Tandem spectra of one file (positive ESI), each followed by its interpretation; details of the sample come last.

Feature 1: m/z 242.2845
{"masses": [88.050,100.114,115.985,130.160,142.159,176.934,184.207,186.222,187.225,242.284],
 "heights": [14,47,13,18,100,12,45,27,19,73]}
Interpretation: Composition C16H36N+; not identified further. Class: Organonitrogen compounds. Estimated probability 0.99. RT = 4.8 min.
Peak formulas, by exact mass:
- 100.114: C6H14N+ (loss of C10H22)
- 130.160: C8H20N+ (loss of C8H16)
- 142.159: C9H20N+ (loss of C7H16)
- 184.207: C12H26N+ (loss of C4H10)
- 186.222: C12H28N+ (loss of C4H8)
- 242.284: C16H36N+ precursor

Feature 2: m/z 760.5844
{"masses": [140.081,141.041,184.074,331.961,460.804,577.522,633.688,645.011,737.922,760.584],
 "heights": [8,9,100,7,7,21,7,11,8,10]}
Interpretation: [M+H]+ of PC 34:1, C42H82NO8P (rule-based lipid annotation). RT = 6.2 min.
Peak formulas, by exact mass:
- 577.522: C37H69O4+ (loss of C5H14NO4P)
- 760.584: C42H83NO8P+ precursor

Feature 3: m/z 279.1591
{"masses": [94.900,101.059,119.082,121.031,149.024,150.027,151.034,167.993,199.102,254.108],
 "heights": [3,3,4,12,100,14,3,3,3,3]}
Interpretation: C16H23O4+; most likely C16H22O4 as [M+H]+. No structure assigned. Class: Benzene and substituted derivatives. Estimated probability 0.90. RT = 7.2 min.
Peak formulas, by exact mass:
- 149.024: C8H5O3+ (loss of C8H18O)
Chance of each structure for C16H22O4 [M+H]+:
- Diisobutyl phthalate, CC(C)COC(=O)c1ccccc1C(=O)OCC(C)C 0.10
- Octyl hydrogen phthalate, CCCCCCCCOC(=O)c1ccccc1C(=O)O 0.08
- Dibutyl phthalate, CCCCOC(=O)c1ccccc1C(=O)OCCCC 0.07
- other 0.75

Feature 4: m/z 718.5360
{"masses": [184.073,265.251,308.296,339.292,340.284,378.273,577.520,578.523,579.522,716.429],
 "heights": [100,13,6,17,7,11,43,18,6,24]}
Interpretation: Composition C39H77NO8P+; not identified further. Class: Glycerophospholipids. Estimated probability 0.97. RT = 8.0 min.
Peak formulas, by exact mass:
- 184.073: C5H15NO4P+
- 265.251: C18H33O+
- 308.296: C20H38NO+
- 339.292: C21H39O3+
- 340.284: C20H38NO3+
- 577.520: C37H69O4+ (loss of C2H8NO4P)

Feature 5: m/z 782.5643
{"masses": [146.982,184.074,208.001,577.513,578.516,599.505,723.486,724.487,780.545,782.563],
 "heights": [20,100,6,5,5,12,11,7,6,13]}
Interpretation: Composition C42H82NNaO8P+; not identified further. Class: Glycerophospholipids. Estimated probability 0.97. RT = 8.2 min.
Peak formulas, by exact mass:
- 146.982: C2H5NaO4P+
- 724.487: C38H72NNaO8P+ (loss of C4H10)
- 782.563: C42H82NNaO8P+ precursor

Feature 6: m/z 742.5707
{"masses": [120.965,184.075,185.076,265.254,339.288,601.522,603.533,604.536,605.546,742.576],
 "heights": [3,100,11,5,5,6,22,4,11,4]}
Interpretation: [M+H]+ of PC O-34:3, C42H80NO7P (rule-based lipid annotation). RT = 8.5 min.
Peak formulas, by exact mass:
- 265.254: C18H33O+
- 339.288: C21H39O3+
- 601.522: C39H69O4+ (loss of C3H12NO3P)
- 742.576: C42H81NO7P+ precursor

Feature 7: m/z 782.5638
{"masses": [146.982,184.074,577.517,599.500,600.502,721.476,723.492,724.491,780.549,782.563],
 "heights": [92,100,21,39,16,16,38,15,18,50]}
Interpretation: C42H82NO8P, [M+Na]+: PC 34:1 or an isomer (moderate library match). Only the total of carbons and double bonds is known. Belongs to phosphatidylcholine. RT = 8.6 min.
Peak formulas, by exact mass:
- 146.982: C2H5NaO4P+
- 723.492: C39H73NaO8P+ (loss of C3H9N)
- 782.563: C42H82NNaO8P+ precursor

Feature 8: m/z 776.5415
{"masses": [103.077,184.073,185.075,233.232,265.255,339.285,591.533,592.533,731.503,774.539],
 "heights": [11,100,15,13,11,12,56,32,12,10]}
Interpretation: Lipid: PS 35:1 (C41H78NO10P, [M+H]+). RT = 9.1 min.
Peak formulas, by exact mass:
- 265.255: C18H33O+
- 592.533: C37H70NO4+ (loss of C4H9O6P)

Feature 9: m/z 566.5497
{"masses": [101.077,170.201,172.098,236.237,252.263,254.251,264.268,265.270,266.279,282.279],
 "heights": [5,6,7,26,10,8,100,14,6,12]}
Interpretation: Cer 18:1;O2/18:0, C36H71NO3, [M+H]+; ceramide by its class-specific fragments. Double-bond positions are not determined. RT = 9.2 min.
Peak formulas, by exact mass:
- 172.098: C8H14NO3+
- 236.237: C16H30N+
- 254.251: C16H32NO+
- 264.268: C18H34N+
- 282.279: C18H36NO+

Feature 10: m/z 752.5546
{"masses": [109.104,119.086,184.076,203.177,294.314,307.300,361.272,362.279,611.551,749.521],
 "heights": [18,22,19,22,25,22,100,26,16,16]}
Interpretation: Composition C43H79NO7P+; not identified further. Class: Glycerophospholipids. Estimated probability 0.96. RT = 9.4 min.
Peak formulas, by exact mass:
- 119.086: C9H11+
- 184.076: C12H10NO+
- 294.314: C20H40N+
- 307.300: C21H39O+
- 361.272: C23H37O3+
- 362.279: C19H41NO3P+
- 611.551: C38H76O3P+ (loss of C5H3NO4)

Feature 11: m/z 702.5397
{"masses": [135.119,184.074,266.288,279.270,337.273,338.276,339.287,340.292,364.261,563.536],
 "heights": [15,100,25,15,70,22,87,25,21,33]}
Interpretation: Composition C39H77NO7P+; not identified further. Class: Glycerophospholipids. Estimated probability 0.99. RT = 9.4 min.
Peak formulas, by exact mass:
- 135.119: C10H15+
- 184.074: C5H15NO4P+
- 279.270: C19H35O+
- 337.273: C21H37O3+
- 339.287: C21H39O3+

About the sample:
Mass spectrometer: maXis
This injection: method: C18 reversed phase, positive mode, LC-MS/MS, maXis Impact; run type: blank
Project: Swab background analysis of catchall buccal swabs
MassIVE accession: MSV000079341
